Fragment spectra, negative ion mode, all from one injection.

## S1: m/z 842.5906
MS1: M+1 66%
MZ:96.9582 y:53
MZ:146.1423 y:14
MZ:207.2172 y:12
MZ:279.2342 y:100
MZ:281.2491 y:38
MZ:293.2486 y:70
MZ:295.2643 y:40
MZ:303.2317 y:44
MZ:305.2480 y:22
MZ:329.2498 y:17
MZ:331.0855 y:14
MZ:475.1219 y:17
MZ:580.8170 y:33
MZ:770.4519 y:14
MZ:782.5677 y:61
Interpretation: Fragments are those of a phosphatidylcholine. Mass fits PC 37:3, C45H84NO8P, as [M+HCOO]-. Observed at 9.3 min. CE 25.

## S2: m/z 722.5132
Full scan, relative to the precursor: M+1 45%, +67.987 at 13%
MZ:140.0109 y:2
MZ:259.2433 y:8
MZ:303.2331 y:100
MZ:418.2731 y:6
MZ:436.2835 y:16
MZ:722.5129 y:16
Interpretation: Fragment formulas: 436.2835 C21H43NO6P-, 303.2331 C20H31O2-. The ion is C41H73NO7P-. Likely class: Glycerophospholipids. Observed at 9.3 min. CE 25.

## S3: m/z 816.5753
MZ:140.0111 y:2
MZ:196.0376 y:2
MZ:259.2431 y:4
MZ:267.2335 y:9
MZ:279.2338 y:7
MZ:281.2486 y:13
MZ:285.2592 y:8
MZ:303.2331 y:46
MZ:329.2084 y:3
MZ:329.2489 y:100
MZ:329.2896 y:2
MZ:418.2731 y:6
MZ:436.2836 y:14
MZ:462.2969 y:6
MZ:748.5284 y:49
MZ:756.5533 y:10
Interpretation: Fragments: 748.5284 C43H75NO7P-, 436.2836 C21H43NO6P-, 329.2489 C22H33O2-, 303.2331 C20H31O2-. Ion formula probably C44H83NO10P-. Observed at 9.3 min. CE 25.

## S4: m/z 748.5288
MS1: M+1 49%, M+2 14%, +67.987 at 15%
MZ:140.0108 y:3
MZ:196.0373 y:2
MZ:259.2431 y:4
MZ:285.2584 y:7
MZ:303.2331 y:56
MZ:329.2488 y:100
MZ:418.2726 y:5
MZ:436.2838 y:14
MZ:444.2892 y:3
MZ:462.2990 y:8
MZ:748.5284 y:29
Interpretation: Main product ions: 462.2990 C23H45NO6P-, 436.2838 C21H43NO6P-, 418.2726 C21H41NO5P-, 329.2488 C22H33O2-, 303.2331 C20H31O2-, 285.2584 C21H33-. The ion is C43H75NO7P-. Likely class: Glycerophospholipids. Observed at 9.3 min. CE 25.

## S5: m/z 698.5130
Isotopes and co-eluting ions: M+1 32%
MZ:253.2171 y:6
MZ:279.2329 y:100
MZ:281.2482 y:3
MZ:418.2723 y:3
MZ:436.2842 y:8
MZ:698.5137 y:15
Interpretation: Fragment formulas: 436.2842 C21H43NO6P-, 279.2329 C18H31O2-, 253.2171 C16H29O2-. Likely formula C39H74NO7P ([M-H]-, ion C39H73NO7P-). Likely class: Glycerophospholipids. Observed at 9.4 min. CE 25.

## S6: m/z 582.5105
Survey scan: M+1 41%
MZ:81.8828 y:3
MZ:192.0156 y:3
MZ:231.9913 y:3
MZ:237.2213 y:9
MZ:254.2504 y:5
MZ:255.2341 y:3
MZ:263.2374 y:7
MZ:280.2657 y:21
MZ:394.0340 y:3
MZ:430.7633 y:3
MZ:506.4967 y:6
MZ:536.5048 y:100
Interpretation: Main product ions: 536.5048 C34H66NO3-, 263.2374 C18H31O-. The ion is C35H68NO5-. Likely class: Sphingolipids. Observed at 9.5 min. CE 25.

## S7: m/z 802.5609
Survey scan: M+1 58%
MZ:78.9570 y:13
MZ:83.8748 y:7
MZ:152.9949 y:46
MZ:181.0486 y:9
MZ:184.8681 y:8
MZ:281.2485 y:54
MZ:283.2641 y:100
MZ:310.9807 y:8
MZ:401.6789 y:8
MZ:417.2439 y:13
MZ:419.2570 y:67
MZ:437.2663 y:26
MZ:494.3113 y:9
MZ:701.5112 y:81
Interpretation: Fragment formulas: 701.5112 C39H74O8P-, 419.2570 C21H40O6P-, 283.2641 C18H35O2-, 281.2485 C18H33O2-. Likely formula C43H82NO10P ([M-H]-, ion C43H81NO10P-). Likely class: Glycerophospholipids. Observed at 9.6 min. CE 25.
Ranked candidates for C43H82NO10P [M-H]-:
- CCCCCCCCC=CCCCCCCCC(=O)OC(COC(=O)CCCCCCCCCCCCCCCCC)COP(=O)(O)OCCNCC(=O)O 0.30
- CCCCCCCCC=CCCCCCCCC(=O)OC(COC(=O)CCCCCCCCCCCCCCCCC)COP(=O)(O)OCC(NC)C(=O)O 0.04
- PT(18:0/18:1(9Z)), CCCCCCCCC=CCCCCCCCC(=O)OC(COC(=O)CCCCCCCCCCCCCCCCC)COP(=O)(O)OC(C)C(N)C(=O)O 0.03
- something else 0.63

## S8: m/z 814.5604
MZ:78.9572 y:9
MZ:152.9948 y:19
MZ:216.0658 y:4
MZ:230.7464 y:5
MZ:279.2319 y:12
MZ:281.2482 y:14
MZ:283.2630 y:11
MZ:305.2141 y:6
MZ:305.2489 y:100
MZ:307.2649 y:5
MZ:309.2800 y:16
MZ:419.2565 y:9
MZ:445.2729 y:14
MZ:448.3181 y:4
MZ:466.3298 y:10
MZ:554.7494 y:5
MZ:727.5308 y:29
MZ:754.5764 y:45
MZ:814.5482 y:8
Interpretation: Main product ions: 445.2729 C23H42O6P-, 309.2800 C20H37O2-, 305.2489 C20H33O2-. Lipid PS 38:2 (C44H82NO10P, [M-H]-); chains and positions are not fixed. Observed at 9.6 min. CE 25.

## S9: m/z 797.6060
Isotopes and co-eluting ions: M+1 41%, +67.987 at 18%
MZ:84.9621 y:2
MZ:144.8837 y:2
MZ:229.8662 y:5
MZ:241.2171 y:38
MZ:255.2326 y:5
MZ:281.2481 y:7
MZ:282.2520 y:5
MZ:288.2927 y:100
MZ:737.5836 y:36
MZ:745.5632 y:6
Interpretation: Not annotated. Observed at 9.7 min. CE 25.

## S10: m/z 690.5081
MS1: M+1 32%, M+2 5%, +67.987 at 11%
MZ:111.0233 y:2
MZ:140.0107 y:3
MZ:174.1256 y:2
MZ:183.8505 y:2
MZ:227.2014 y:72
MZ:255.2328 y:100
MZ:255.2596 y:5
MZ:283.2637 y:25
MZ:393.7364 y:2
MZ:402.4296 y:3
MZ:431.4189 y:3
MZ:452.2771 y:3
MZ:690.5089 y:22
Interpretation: Peaks explained: 283.2637 C18H35O2-, 255.2328 C16H31O2-, 227.2014 C14H27O2-. PE 16:0_16:0, C37H74NO8P, [M-H]-; phosphatidylethanolamine by its class-specific fragments. Observed at 9.7 min. CE 25.

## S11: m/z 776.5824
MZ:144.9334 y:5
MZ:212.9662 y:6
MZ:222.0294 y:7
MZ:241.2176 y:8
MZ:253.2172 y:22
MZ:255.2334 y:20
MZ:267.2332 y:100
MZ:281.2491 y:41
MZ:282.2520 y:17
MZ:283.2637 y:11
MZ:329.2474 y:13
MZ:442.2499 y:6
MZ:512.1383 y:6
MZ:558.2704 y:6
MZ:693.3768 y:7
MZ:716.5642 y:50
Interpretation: Main product ions: 281.2491 C18H33O2-, 267.2332 C17H31O2-, 255.2334 C16H31O2-, 253.2172 C16H29O2-. The ion is C42H83NO9P-. Likely class: Glycerophospholipids. Observed at 9.7 min. CE 25.

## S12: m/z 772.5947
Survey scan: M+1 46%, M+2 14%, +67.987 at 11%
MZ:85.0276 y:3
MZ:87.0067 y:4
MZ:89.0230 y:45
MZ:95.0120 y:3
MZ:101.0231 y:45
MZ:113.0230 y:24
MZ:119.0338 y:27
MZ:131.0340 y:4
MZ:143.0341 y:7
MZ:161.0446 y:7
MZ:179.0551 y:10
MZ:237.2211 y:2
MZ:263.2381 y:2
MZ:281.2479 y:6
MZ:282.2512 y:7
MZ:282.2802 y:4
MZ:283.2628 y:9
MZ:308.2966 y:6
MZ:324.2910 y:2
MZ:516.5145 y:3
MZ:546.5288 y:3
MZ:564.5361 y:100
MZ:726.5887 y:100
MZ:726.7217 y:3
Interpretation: Fragments: 726.5887 C42H80NO8-, 564.5361 C36H70NO3-, 179.0551 C6H11O6-. The ion is C43H82NO10-. Observed at 9.7 min. CE 25.

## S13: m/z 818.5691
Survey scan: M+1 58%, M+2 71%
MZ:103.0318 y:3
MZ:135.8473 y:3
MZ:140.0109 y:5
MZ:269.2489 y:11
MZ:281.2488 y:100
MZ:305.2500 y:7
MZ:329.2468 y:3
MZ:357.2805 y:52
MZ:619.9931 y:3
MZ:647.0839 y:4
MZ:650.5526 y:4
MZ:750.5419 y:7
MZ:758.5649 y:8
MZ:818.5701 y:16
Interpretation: Fragment formulas: 357.2805 C24H37O2-, 281.2488 C18H33O2-. PE 18:1_24:5, C47H82NO8P, [M-H]-; phosphatidylethanolamine by its class-specific fragments. Observed at 9.7 min. CE 25.

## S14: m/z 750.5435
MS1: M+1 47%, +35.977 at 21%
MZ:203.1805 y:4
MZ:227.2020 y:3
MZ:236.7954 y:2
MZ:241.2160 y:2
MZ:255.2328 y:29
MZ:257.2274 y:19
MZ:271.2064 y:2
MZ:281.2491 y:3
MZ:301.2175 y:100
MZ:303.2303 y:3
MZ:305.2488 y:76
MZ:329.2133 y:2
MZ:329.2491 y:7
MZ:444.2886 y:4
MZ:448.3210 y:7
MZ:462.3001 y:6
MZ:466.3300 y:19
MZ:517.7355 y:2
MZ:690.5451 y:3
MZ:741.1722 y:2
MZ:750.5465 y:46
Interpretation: Peaks explained: 305.2488 C20H33O2-, 301.2175 C20H29O2-. Lipid PE O-38:5 (C43H78NO7P, [M-H]-); chains and positions are not fixed. Observed at 9.8 min. CE 25.

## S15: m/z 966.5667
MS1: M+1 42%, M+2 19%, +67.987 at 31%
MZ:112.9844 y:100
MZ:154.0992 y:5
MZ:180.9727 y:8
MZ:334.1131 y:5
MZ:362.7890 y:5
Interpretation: No confident match or formula. Observed at 9.8 min. CE 25.

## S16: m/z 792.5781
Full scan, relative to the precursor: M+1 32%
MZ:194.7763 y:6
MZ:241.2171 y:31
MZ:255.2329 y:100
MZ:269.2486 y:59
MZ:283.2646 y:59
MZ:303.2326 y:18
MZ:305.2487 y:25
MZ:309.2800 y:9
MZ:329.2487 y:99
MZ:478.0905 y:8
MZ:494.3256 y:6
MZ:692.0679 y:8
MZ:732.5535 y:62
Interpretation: Assigned ions: 329.2487 C22H33O2-, 255.2329 C16H31O2-. [M+HCOO]- of PC 33:0, C41H82NO8P (rule-based lipid annotation). Observed at 10.0 min. CE 25.

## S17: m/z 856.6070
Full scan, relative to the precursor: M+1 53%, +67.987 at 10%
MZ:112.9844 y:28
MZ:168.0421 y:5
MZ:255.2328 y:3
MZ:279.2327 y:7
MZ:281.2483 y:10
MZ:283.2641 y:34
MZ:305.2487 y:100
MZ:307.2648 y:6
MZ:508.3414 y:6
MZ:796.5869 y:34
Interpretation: Fragments: 305.2487 C20H33O2-, 283.2641 C18H35O2-. Fragments are those of a phosphatidylcholine. Mass fits PC 18:0_20:3, C46H86NO8P, as [M+HCOO]-. Observed at 10.1 min. CE 25.

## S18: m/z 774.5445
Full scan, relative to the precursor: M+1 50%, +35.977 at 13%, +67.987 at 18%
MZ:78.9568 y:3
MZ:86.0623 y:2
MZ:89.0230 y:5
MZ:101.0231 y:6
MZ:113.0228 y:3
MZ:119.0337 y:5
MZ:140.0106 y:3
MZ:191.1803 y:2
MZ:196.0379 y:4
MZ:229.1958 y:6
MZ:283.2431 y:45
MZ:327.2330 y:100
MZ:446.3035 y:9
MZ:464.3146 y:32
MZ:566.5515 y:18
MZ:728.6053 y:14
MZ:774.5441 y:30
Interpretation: Peaks explained: 566.5515 C36H72NO3-, 464.3146 C23H47NO6P-, 446.3035 C23H45NO5P-, 327.2330 C22H31O2-, 283.2431 C21H31-, 229.1958 C17H25-. The ion is C45H77NO7P-. Likely class: Glycerophospholipids. Observed at 10.1 min. CE 25.

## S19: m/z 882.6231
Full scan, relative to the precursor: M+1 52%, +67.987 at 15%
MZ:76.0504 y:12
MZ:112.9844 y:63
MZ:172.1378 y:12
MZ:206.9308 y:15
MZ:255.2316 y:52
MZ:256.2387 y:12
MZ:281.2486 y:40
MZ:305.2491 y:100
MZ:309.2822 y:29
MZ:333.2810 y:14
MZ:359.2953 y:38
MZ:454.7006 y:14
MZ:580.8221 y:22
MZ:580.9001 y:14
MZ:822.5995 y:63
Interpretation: Fragment formulas: 822.5995 C47H85NO8P-, 359.2953 C24H39O2-, 305.2491 C20H33O2-, 281.2486 C18H33O2-. Fragments are those of a phosphatidylcholine. Mass fits PC 40:4, C48H88NO8P, as [M+HCOO]-. Observed at 10.1 min. CE 25.

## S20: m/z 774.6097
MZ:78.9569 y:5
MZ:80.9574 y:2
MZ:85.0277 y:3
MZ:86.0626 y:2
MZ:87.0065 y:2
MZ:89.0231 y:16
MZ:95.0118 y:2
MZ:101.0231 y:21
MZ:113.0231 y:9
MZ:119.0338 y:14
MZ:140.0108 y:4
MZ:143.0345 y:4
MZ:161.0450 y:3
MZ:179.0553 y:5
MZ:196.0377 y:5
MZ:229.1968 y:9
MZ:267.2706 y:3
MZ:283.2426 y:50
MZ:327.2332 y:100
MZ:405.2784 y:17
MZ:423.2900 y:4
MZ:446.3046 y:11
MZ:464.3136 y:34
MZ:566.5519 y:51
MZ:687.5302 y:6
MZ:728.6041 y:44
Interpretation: Assigned ions: 566.5519 C36H72NO3-, 327.2332 C22H31O2-. The ion is C43H84NO10-. Likely class: Sphingolipids. Observed at 10.2 min. CE 25.

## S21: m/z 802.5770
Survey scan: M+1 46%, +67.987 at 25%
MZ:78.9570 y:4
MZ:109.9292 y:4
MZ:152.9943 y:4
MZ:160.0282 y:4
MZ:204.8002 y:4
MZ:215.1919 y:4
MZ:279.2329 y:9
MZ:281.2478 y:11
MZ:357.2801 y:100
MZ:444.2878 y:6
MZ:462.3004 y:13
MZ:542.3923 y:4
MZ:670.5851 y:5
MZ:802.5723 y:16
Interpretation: Fragments: 357.2801 C24H37O2-, 281.2478 C18H33O2-. Likely formula C47H82NO7P ([M-H]-, ion C47H81NO7P-). Likely class: Glycerophospholipids. Observed at 10.2 min. CE 25.

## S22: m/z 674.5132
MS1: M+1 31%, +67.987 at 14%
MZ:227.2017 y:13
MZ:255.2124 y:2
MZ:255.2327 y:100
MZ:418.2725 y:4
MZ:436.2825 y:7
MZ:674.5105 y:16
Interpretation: Assigned ions: 436.2825 C21H43NO6P-, 418.2725 C21H41NO5P-, 255.2327 C16H31O2-, 227.2017 C14H27O2-. The ion is C37H73NO7P-. Likely class: Glycerophospholipids. Observed at 10.3 min. CE 25.

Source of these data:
Sample origin: Homo sapiens
MS platform: Thermo Q Exactive Orbitrap
This injection: a blank or control run
Strain: RCC4
Method: negative ion mode
Extract: methanol-chloroform lipid extraction
Genotype: control shRNA (shNC)
Medium: DMEM with 10% fetal bovine serum
Material: renal cancer cells
Study: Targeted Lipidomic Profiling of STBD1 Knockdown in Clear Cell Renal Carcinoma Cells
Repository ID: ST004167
